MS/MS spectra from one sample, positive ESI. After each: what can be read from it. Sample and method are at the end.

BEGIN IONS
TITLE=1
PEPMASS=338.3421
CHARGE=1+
338.3422 100 precursor
97.1013 59 C7H13+
83.0858 58 C6H11+
321.3156 39 C22H41O+
95.0856 39 C7H11+
81.0701 34 C6H9+
303.3050 33 C22H39+
135.1169 30 C10H15+
111.1169 28 C8H15+
109.1013 26 C8H13+
121.1013 25 C9H13+
149.1327 23 C11H17+
114.0915 20 C6H12NO+
100.0758 19 C5H10NO+
111.0806 16 C7H11O+
85.1014 16 C6H13+
123.1169 16 C9H15+
107.0857 16 C8H11+
97.0649 15 C6H9O+
93.0700 14 C7H9+
128.1071 13 C7H14NO+
163.1483 13 C12H19+
125.0963 12 C8H13O+
86.0602 9 C4H8NO+
139.1118 9 C9H15O+
125.1326 9 C9H17+
142.1228 8 C8H16NO+
177.1641 7 C13H21+
79.0545 7 C6H7+
137.1326 6 C10H17+
153.1275 6 C10H17O+
156.1385 6 C9H18NO+
191.1794 5
170.1540 5 C10H20NO+
198.1854 4 C12H24NO+
167.1430 4 C11H19O+
END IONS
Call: The ion is C22H44NO+. Likely class: Fatty Acyls. May be an in-source fragment. RT 12.4 min.

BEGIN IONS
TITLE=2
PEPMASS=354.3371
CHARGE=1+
97.1013 100 C7H13+
83.0858 97 C6H11+
95.0857 95 C7H11+
81.0702 78 C6H9+
109.1013 63 C8H13+
319.2997 63 C22H39O+
111.1170 51 C8H15+
123.1169 33 C9H15+
121.1013 33 C9H13+
301.2890 33 C22H37+
175.1484 27 C13H19+
336.3263 26 C22H42NO+
135.1170 25 C10H15+
133.1014 25 C10H13+
107.0856 24 C8H11+
149.0235 20
147.1171 20 C11H15+
97.0651 19 C6H9O+
149.1326 18 C11H17+
119.0858 18 C9H11+
212.2011 17 C13H26NO+
137.1329 17 C10H17+
354.3376 16 precursor
85.1014 15 C6H13+
177.1638 15 C13H21+
93.0702 14 C7H9+
193.1585 14 C13H21O+
125.1327 14 C9H17+
189.1644 13 C14H21+
161.1327 12 C12H17+
111.0806 11 C7H11O+
125.0962 10 C8H13O+
105.0701 10 C8H9+
139.1120 10 C9H15O+
179.1432 10 C12H19O+
114.0914 10 C6H12NO+
END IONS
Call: The ion is C22H44NO2+. RT 11.3 min.

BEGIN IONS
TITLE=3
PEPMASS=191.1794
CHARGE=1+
135.1169 100 C10H15+
191.1795 32 precursor
121.1012 30 C9H13+
107.0855 29 C8H11+
83.0857 15 C6H11+
119.0856 14 C9H11+
93.0700 13 C7H9+
149.1327 10 C11H17+
109.1012 7 C8H13+
105.0700 6 C8H9+
91.0544 6 C7H7+
145.1014 5
95.0855 5 C7H11+
132.9873 4
133.1008 4
END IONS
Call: The ion is C14H23+. RT 9.5 min.

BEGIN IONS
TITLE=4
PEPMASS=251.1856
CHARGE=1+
117.0911 100 C6H13O2+
193.0837 48
251.1853 17 precursor
175.1331 12 C9H19O3+
99.0805 6 C6H11O+
135.1027 3
193.1438 3
END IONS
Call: C12H27O5+; most likely C12H26O5 as [M+H]+. No structure assigned. Likely class: Organooxygen compounds. RT 4.6 min.
Possible structures for C12H26O5 [M+H]+ (probability): Tetrapropylene glycol, CC(O)COC(C)COC(C)COC(C)CO 45%; CC(O)COC(C)COCC(C)OCC(C)O 8%; CC(O)COCC(C)OC(C)COCC(C)O 7%; 1-[2-[2-(2-hydroxypropoxy)propoxy]propoxy]propan-2-ol, CC(O)COCC(C)OCC(C)OCC(C)O 5%; CC(CO)OC(C)COCC(C)OC(C)CO (in silico) 3%; something else 32%

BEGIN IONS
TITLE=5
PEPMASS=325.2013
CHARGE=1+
209.1175 100 C12H17O3+
237.1125 90 C13H17O4+
269.1387 20 C14H21O5+
153.0548 8 C8H9O3+
293.1750 8 C17H25O4+
325.2011 6 precursor
191.1069 5 C12H15O2+
111.0442 5 C6H7O2+
181.0497 5 C9H9O4+
115.0391 3
END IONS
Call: Tentative composition C18H29O5+. RT 10.1 min.

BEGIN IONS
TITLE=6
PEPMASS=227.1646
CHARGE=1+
109.1013 100 C8H13+
100.1121 58
90.9768 47
127.1118 40 C8H15O+
123.0805 31
151.1118 28 C10H15O+
209.1536 17 C13H21O2+
125.0963 14 C8H13O+
149.1326 14 C11H17+
191.1432 11 C13H19O+
121.1013 11 C9H13+
133.1011 11 C10H13+
99.0804 10 C6H11O+
173.1325 10 C13H17+
107.0856 9 C8H11+
99.0441 9 C5H7O2+
93.0700 8 C7H9+
167.1434 7 C11H19O+
209.1676 7
127.0755 6 C7H11O2+
95.0857 5 C7H11+
85.0651 5 C5H9O+
123.1166 5 C9H15+
109.0649 5 C7H9O+
111.0803 5 C7H11O+
105.0703 5 C8H9+
81.0703 5 C6H9+
135.0803 5
158.9643 5
169.1225 4 C10H17O2+
119.0856 4 C9H11+
149.0963 4
131.0856 4
83.0858 4
97.0650 4
139.1116 3
END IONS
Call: C13H23O3+; most likely C13H22O3 as [M+H]+. No structure assigned. RT 4.9 min.

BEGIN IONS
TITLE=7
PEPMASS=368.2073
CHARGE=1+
149.0236 100 C8H5O3+
123.0420 20
207.0290 19
238.1136 18
249.0758 13
137.0574 13
121.0633 9
205.0858 9 C12H13O3+
237.1104 9
122.0657 8
124.0454 7
138.0608 7
109.1015 7 C8H13+
179.0678 7
180.0721 7
123.0805 6
95.0856 6 C7H11+
236.1333 5
107.0854 5 C8H11+
182.0886 4
111.0806 4 C7H11O+
75.9771 3
END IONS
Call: C19H30NO6+; most likely C19H26O6 as [M+NH4]+. No structure assigned. Likely class: Benzene and substituted derivatives. RT 10.3 min.

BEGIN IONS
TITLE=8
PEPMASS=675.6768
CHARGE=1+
338.3423 100 C22H44NO+
321.3157 27 C22H41O+
97.1013 23 C7H13+
303.3051 20 C22H39+
83.0858 19 C6H11+
95.0857 15 C7H11+
135.1170 13 C10H15+
81.0702 13 C6H9+
121.1013 11 C9H13+
109.1014 11 C8H13+
111.1170 11 C8H15+
149.1329 8 C11H17+
114.0916 7 C6H12NO+
123.1168 7 C9H15+
111.0807 6 C7H11O+
100.0757 6 C5H10NO+
128.1071 6 C7H14NO+
85.1014 6 C6H13+
107.0856 6 C8H11+
97.0650 5 C6H9O+
163.1482 5 C12H19+
142.1227 4 C8H16NO+
125.0961 4 C8H13O+
125.1326 4 C9H17+
139.1121 3
93.0699 3
END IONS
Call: The ion is C44H87N2O2+. Likely class: Fatty Acyls. RT 12.4 min.

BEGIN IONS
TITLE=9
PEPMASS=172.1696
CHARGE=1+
172.1697 100 precursor
130.1591 18 C8H20N+
116.1071 18 C6H14NO+
148.9772 2
130.9666 1
125.9608 1
END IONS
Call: C10H22NO+; most likely C10H21NO as [M+H]+. No structure assigned. Likely class: Carboxylic acids and derivatives. RT 8.4 min.
Possible structures for C10H21NO [M+H]+ (probability): N,N-Dibutylacetamide, CCCCN(CCCC)C(C)=O 17%; something else 83%

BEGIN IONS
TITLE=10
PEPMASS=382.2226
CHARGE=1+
149.0236 100 C8H5O3+
263.0925 17
262.1130 16
205.0855 10 C12H13O3+
261.1115 9
194.0874 9
123.0418 7
97.0648 7 C6H9O+
209.0778 7
99.0443 6 C5H7O2+
324.1505 6
193.0839 6
207.0289 6 C10H7O5+
137.0573 5
95.8780 4
123.0801 4
END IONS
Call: C20H32NO6+; most likely C20H28O6 as [M+NH4]+. No structure assigned. Likely class: Benzene and substituted derivatives. RT 10.5 min.

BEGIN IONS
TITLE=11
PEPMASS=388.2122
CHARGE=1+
163.0756 100 C10H11O2+
105.0336 30 C7H5O+
133.0862 10
89.0600 8
109.1011 6 C8H13+
97.0650 5 C6H9O+
123.1169 4 C9H15+
123.0806 4
109.0650 4
111.0811 3
95.0857 3
83.0857 3
169.0870 3
99.0443 3
END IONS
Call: The ion is C22H30NO5+. RT 10.4 min.

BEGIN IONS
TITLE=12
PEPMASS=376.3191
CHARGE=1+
376.3192 100 precursor
97.0650 24 C6H9O+
99.0441 21 C5H7O2+
113.0599 16 C6H9O2+
123.0807 11
101.0599 10 C5H9O2+
111.0805 9 C7H11O+
115.0758 8 C6H11O2+
99.0804 8 C6H11O+
137.0965 7 C9H13O+
95.0856 6 C7H11+
157.0860 6
169.0863 6
121.1013 6 C9H13+
109.0652 5 C7H9O+
141.0910 5 C8H13O2+
109.1013 5 C8H13+
125.0962 4 C8H13O+
179.1062 4
111.0444 4 C6H7O2+
153.0906 4 C9H13O2+
125.0598 4 C7H9O2+
93.0700 4 C7H9+
139.0755 3 C8H11O2+
123.1169 3 C9H15+
81.0700 3 C6H9+
85.0649 3 C5H9O+
107.0859 3 C8H11+
181.1222 3 C11H17O2+
131.0703 3
341.1959 2
95.0492 2 C6H7O+
183.1027 2
119.0856 2 C9H11+
127.0753 2 C7H11O2+
155.1077 2 C9H15O2+
END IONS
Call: The ion is C22H43NNaO2+. This ion alone may not settle the call. RT 11.3 min.

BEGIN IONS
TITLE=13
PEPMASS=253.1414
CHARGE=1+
253.1414 100 precursor
123.0419 38
195.0999 18 C9H16NaO3+
137.0577 13 C6H10NaO2+
179.0685 11 C8H12NaO3+
123.0806 7
109.1012 4 C8H13+
121.0627 4 C6H10NaO+
111.0806 4 C7H11O+
137.0960 4 C9H13O+
115.0755 4 C6H11O2+
107.0857 3 C8H11+
121.1014 3 C9H13+
149.1325 3 C11H17+
113.0599 3 C6H9O2+
97.0653 3 C6H9O+
153.0910 3 C9H13O2+
125.0211 3 C4H6NaO3+
193.1225 3 C12H17O2+
95.0858 3 C7H11+
177.1276 3 C12H17O+
175.1122 2 C12H15O+
133.1010 2 C10H13+
135.1171 2 C10H15+
235.1694 2
197.1175 2 C11H17O3+
81.0703 2 C6H9+
125.0959 2 C8H13O+
93.0700 2 C7H9+
83.0860 2 C6H11+
109.0648 2 C7H9O+
95.0496 2 C6H7O+
195.0637 2 C8H12NaO4+
165.0904 1
99.0802 1
119.0856 1
END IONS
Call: C12H22NaO4+; most likely C12H22O4 as [M+Na]+. No structure assigned. RT 10.2 min.

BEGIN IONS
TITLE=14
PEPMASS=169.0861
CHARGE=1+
169.0861 100 precursor
109.0649 22 C7H9O+
81.0701 12 C6H9+
123.0806 10
111.0441 7 C6H7O2+
141.0911 4 C8H13O2+
127.0756 3 C7H11O2+
93.0701 3 C7H9+
86.9560 3
146.0298 3
99.0805 3 C6H11O+
128.0195 2
91.0544 2 C7H7+
151.0759 2 C9H11O2+
86.9640 2
79.0545 2 C6H7+
109.1012 1
133.1014 1
95.0857 1 C7H11+
140.0467 1
119.0491 1 C8H7O+
118.0351 1
111.0805 1 C7H11O+
123.1169 1
95.0491 1 C6H7O+
164.0407 1
END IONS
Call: C9H13O3+; most likely C9H12O3 as [M+H]+. No structure assigned. RT 6.6 min.
Possible structures for C9H12O3 [M+H]+ (probability): 3-methyl-2-(3-oxobutyl)-2H-furan-5-one, CC(=O)CCC1OC(=O)C=C1C 21%; 3,5-dimethyl-5-(2-oxopropyl)furan-2-one, CC(=O)CC1(C)C=C(C)C(=O)O1 14%; CC(=O)CCC1=C(C)COC1=O (in silico) 5%; something else 60%

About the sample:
Study organism: Coral
MS platform: Q Exactive
Project: Coral Organelles
